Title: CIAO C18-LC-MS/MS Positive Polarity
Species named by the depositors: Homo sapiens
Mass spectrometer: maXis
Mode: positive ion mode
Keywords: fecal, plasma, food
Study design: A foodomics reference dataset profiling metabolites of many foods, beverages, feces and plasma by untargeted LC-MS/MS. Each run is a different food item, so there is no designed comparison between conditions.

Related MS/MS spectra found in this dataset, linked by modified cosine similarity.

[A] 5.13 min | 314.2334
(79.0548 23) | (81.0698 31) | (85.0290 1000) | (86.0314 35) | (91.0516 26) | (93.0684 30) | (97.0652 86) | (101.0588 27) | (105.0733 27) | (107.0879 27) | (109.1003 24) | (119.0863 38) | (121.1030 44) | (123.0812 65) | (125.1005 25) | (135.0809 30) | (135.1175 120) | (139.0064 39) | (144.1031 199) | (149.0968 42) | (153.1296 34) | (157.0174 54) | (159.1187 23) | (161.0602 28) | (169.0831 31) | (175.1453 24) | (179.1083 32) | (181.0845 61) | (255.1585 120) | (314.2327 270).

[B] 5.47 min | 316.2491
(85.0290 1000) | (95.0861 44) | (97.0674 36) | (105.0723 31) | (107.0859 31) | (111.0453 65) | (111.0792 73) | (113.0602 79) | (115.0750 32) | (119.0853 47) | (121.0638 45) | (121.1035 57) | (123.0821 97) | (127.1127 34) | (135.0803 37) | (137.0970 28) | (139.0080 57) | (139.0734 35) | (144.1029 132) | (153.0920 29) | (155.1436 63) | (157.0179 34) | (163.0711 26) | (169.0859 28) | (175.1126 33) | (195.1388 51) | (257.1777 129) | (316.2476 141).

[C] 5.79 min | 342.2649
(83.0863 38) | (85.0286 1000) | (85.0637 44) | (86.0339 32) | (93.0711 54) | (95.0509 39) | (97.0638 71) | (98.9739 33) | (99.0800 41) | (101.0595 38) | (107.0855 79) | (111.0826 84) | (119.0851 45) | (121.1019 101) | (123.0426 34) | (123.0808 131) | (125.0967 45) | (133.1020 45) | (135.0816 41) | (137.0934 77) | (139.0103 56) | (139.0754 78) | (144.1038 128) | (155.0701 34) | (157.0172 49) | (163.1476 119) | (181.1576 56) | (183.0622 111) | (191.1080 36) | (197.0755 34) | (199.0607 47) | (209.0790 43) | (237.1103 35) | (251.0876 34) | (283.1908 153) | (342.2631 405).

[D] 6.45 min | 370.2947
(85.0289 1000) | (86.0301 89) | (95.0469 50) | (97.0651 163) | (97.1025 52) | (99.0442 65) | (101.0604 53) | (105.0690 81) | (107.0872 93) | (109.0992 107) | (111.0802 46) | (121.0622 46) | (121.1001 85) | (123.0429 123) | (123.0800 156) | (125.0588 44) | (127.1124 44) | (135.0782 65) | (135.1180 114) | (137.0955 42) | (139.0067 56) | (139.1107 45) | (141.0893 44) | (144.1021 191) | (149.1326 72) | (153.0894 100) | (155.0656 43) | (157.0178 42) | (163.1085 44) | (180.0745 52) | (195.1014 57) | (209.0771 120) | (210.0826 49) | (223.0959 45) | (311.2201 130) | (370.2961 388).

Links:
B - A: 2.0157 (+H2)
C - B: 26.0158 (+C2H2)
D - A: 56.0613 (+C4H8)

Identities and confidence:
B: Assigned ions: 144.1029 C7H14NO2+, 85.0290 C4H5O2+. Level 3: CAR 10:0 | C17H33NO4 | [M+H]+.
A: Fragments are those of a acylcarnitine. Mass fits CAR 10:1, C17H31NO4, as [M+H]+.
C: Peaks explained: 283.1908 C16H27O4+, 121.1019 C9H13+, 85.0286 C4H5O2+. Level 3: CAR 12:1 | C19H35NO4 | [M+H]+.
D: acylcarnitine; CAR 14:1; C21H39NO4; [M+H]+.
